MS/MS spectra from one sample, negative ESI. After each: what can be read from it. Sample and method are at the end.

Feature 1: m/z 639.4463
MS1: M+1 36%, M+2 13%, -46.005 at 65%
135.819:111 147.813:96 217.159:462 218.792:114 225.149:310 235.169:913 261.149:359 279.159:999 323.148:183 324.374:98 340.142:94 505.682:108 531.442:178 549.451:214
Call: Tentative composition C36H63O9-. Confidence 0.81. RT = 416 s Energy setting: 35.
Peaks:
- 217.159 = C15H21O-
- 225.149 = C13H21O3-
- 235.169 = C15H23O2-
- 261.149 = C16H21O3-
- 279.159 = C16H23O4-
- 323.148 = C17H23O6-
- 549.451 = C34H61O5- (C2H2O4 lost)

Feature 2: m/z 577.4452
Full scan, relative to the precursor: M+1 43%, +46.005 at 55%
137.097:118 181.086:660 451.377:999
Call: Formula C35H62O6 ([M-H]-), rings plus double bonds: 5. No structure assigned. RT = 397 s Energy setting: 35.
Peaks:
- 137.097 = C9H13O-
- 181.086 = C10H13O3-
- 451.377 = C28H51O4- (C7H10O2 lost)

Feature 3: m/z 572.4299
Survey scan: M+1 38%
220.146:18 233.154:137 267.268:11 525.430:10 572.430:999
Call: Tentative composition C35H58NO5-. Confidence 0.52. RT = 348 s Energy setting: 35.
Peaks:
- 220.146 = C14H20O2-•
- 233.154 = C15H21O2-
- 267.268 = C18H35O-
- 572.430 = precursor

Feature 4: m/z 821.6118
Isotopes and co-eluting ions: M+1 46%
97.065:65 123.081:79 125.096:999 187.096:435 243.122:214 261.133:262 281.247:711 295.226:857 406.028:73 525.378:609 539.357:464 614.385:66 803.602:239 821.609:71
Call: The ion is C48H85O10-. Confidence 0.91. RT = 303 s Energy setting: 35.
Peaks:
- 97.065 = C6H9O-
- 123.081 = C8H11O-
- 125.096 = C8H13O-
- 187.096 = C9H15O4-
- 243.122 = C12H19O5-
- 261.133 = C12H21O6-
- 281.247 = C18H33O2-
- 295.226 = C18H31O3-
- 525.378 = C30H53O7-
- 539.357 = C30H51O8-
- 803.602 = C48H83O9- (H2O lost)
- 821.609 = precursor

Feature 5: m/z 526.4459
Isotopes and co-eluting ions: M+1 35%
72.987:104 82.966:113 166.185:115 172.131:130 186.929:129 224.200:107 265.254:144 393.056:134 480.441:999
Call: The ion is C31H60NO5-. Confidence 0.96. RT = 340 s Energy setting: 35.
Peaks:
- 224.200 = C14H26NO-
- 480.441 = C30H58NO3- (CH2O2 lost)

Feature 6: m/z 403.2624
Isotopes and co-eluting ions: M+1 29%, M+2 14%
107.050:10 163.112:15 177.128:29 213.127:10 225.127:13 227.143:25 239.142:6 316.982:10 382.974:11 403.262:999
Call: C28H35O2-; most likely C28H36O2 as [M-H]-. No structure assigned. Likely class: Benzene and substituted derivatives. Confidence 0.98. RT = 211 s Energy setting: 35.
Peaks:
- 107.050 = C7H7O-
- 163.112 = C11H15O-
- 177.128 = C12H17O-
- 213.127 = C15H17O- (C13H18O lost)
- 225.127 = C16H17O- (C12H18O lost)
- 227.143 = C16H19O- (C12H16O lost)
- 239.142 = C17H19O- (C11H16O lost)
- 403.262 = precursor

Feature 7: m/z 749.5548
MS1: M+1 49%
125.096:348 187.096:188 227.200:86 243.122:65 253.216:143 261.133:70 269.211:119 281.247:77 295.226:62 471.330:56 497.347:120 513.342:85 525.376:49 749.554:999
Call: Level 4: C44H78O9 | [M-H]-. RT = 212 s Energy setting: 35.
Peaks:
- 125.096 = C8H13O-
- 187.096 = C9H15O4-
- 227.200 = C14H27O2-
- 243.122 = C12H19O5-
- 253.216 = C16H29O2-
- 261.133 = C12H21O6-
- 269.211 = C16H29O3-
- 281.247 = C18H33O2-
- 295.226 = C18H31O3-
- 471.330 = C26H47O7-
- 497.347 = C28H49O7-
- 513.342 = C28H49O8-
- 525.376 = C30H53O7-
- 749.554 = precursor

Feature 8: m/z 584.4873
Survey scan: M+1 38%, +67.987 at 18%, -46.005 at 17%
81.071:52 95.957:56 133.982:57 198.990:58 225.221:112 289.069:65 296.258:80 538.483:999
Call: The ion is C34H66NO6-. Confidence 0.99. RT = 409 s Energy setting: 35.
Peaks:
- 81.071 = C6H9-
- 225.221 = C15H29O-
- 296.258 = C18H34NO2-
- 538.483 = C33H64NO4- (CH2O2 lost)

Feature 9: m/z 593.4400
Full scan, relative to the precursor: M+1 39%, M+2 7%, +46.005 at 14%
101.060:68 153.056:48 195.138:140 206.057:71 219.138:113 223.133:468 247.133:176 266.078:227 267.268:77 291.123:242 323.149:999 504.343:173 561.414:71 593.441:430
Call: C35H61O7-; most likely C35H62O7 as [M-H]-. No structure assigned. Confidence 0.73. RT = 413 s Energy setting: 35.
Peaks:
- 101.060 = C5H9O2-
- 153.056 = C8H9O3-
- 195.138 = C12H19O2-
- 219.138 = C14H19O2-
- 223.133 = C13H19O3-
- 247.133 = C15H19O3-
- 266.078 = C13H14O6-•
- 267.268 = C18H35O-
- 291.123 = C16H19O5-
- 323.149 = C17H23O6-
- 504.343 = C30H48O6-•
- 561.414 = C34H57O6- (CH4O lost)
- 593.441 = precursor

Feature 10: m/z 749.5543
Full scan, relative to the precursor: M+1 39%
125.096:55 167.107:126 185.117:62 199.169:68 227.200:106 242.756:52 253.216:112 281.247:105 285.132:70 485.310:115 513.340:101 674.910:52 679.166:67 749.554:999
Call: C44H77O9- fits the precursor and fragments; [M-H]- of C44H78O9. Structure not assigned. RT = 303 s Energy setting: 35.
Peaks:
- 125.096 = C8H13O-
- 167.107 = C10H15O2-
- 185.117 = C10H17O3-
- 199.169 = C12H23O2-
- 227.200 = C14H27O2-
- 253.216 = C16H29O2-
- 281.247 = C18H33O2-
- 285.132 = C14H21O6-
- 485.310 = C26H45O8-
- 513.340 = C28H49O8-
- 749.554 = precursor

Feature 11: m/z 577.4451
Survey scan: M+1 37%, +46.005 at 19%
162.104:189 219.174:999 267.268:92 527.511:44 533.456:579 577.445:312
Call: Tentative composition C35H61O6-. Confidence 0.62. RT = 225 s Energy setting: 35.
Peaks:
- 162.104 = C11H14O-•
- 219.174 = C15H23O-
- 267.268 = C18H35O-
- 533.456 = C34H61O4- (CO2 lost)
- 577.445 = precursor

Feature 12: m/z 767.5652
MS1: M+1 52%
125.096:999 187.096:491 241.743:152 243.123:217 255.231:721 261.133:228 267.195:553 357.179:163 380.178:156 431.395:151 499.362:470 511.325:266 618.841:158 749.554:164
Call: The ion is C44H79O10-. Confidence 0.99. RT = 244 s Energy setting: 35.
Peaks:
- 125.096 = C8H13O-
- 187.096 = C9H15O4-
- 243.123 = C12H19O5-
- 255.231 = C16H31O2-
- 261.133 = C12H21O6-
- 267.195 = C16H27O3-
- 499.362 = C28H51O7-
- 511.325 = C28H47O8-
- 749.554 = C44H77O9- (H2O lost)

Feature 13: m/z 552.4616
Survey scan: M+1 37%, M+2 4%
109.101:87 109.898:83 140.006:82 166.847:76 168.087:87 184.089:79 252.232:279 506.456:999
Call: The ion is C33H62NO5-. Confidence 0.99. RT = 347 s Energy setting: 35.
Peaks:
- 109.101 = C8H13-
- 168.087 = C5H14NO5-
- 252.232 = C16H30NO-
- 506.456 = C32H60NO3- (CH2O2 lost)

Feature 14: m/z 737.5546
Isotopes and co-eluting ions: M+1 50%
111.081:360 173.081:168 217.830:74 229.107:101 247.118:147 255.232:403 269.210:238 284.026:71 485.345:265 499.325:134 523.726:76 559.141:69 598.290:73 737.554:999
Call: The ion is C43H77O9-. Confidence 0.95. RT = 243 s Energy setting: 35.
Peaks:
- 111.081 = C7H11O-
- 173.081 = C8H13O4-
- 229.107 = C11H17O5-
- 247.118 = C11H19O6-
- 255.232 = C16H31O2-
- 269.210 = C16H29O3-
- 485.345 = C27H49O7-
- 499.325 = C27H47O8-
- 737.554 = precursor

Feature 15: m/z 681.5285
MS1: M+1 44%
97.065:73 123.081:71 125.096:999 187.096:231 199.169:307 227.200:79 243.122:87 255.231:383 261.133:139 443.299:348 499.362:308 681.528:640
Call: The ion is C40H73O8-. Confidence 1.00. RT = 382 s Energy setting: 35.
Peaks:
- 97.065 = C6H9O-
- 123.081 = C8H11O-
- 125.096 = C8H13O-
- 187.096 = C9H15O4-
- 199.169 = C12H23O2-
- 227.200 = C14H27O2-
- 243.122 = C12H19O5-
- 255.231 = C16H31O2-
- 261.133 = C12H21O6-
- 443.299 = C24H43O7-
- 499.362 = C28H51O7- (C12H22O lost)
- 681.528 = precursor

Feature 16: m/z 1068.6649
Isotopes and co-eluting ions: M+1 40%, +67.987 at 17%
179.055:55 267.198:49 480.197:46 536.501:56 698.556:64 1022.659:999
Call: The ion is C53H98NO20-. Confidence 0.99. RT = 367 s Energy setting: 35.
Peaks:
- 179.055 = C6H11O6-
- 698.556 = C40H76NO8-
- 1022.659 = C52H96NO18- (CH2O2 lost)

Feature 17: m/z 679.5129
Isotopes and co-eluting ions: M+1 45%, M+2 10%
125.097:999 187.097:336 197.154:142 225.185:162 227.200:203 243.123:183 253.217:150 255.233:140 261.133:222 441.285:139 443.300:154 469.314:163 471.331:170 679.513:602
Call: The ion is C40H71O8-. Confidence 0.95. RT = 333 s Energy setting: 35.
Peaks:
- 125.097 = C8H13O-
- 187.097 = C9H15O4-
- 197.154 = C12H21O2-
- 225.185 = C14H25O2-
- 227.200 = C14H27O2-
- 243.123 = C12H19O5-
- 261.133 = C12H21O6-
- 441.285 = C24H41O7-
- 443.300 = C24H43O7-
- 469.314 = C26H45O7-
- 471.331 = C26H47O7-
- 679.513 = precursor

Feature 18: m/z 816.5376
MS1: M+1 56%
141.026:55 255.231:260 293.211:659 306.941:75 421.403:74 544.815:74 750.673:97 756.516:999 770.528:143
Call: The ion is C43H79NO11P-. Likely class: Glycerophospholipids. Confidence 0.99. RT = 239 s Energy setting: 35.
Peaks:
- 255.231 = C16H31O2-
- 293.211 = C18H29O3-
- 421.403 = C28H53O2-
- 756.516 = C41H75NO9P- (C2H4O2 lost)
- 770.528 = C42H77NO9P- (CH2O2 lost)

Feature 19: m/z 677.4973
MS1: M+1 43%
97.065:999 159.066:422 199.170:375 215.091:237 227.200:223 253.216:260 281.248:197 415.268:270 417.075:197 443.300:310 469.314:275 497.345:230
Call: Tentative composition C40H69O8-. Confidence 0.69. RT = 364 s Energy setting: 35.
Peaks:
- 97.065 = C6H9O-
- 159.066 = C7H11O4-
- 199.170 = C12H23O2-
- 215.091 = C10H15O5-
- 227.200 = C14H27O2-
- 253.216 = C16H29O2-
- 281.248 = C18H33O2-
- 415.268 = C22H39O7-
- 443.300 = C24H43O7-
- 469.314 = C26H45O7-
- 497.345 = C28H49O7- (C12H20O lost)

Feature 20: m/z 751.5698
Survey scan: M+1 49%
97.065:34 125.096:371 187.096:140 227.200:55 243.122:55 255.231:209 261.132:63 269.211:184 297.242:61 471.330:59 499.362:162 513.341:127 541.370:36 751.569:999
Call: The ion is C44H79O9-. Confidence 0.98. RT = 250 s Energy setting: 35.
Peaks:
- 97.065 = C6H9O-
- 125.096 = C8H13O-
- 187.096 = C9H15O4-
- 227.200 = C14H27O2-
- 243.122 = C12H19O5-
- 255.231 = C16H31O2-
- 261.132 = C12H21O6-
- 269.211 = C16H29O3-
- 297.242 = C18H33O3-
- 471.330 = C26H47O7-
- 499.362 = C28H51O7-
- 513.341 = C28H49O8-
- 751.569 = precursor

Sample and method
Species: Homo sapiens
MS platform: Obitrap ID-X Tribrid
Study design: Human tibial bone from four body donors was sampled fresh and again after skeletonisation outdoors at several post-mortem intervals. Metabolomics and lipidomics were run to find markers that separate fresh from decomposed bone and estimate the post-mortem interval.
Clinical group: deceased body donor
Time: 2-10 days (fresh, pre-placement)
Material: tibial bone
Method: HILIC, negative ESI, metabolomics
Decomposition stage: Fresh
Data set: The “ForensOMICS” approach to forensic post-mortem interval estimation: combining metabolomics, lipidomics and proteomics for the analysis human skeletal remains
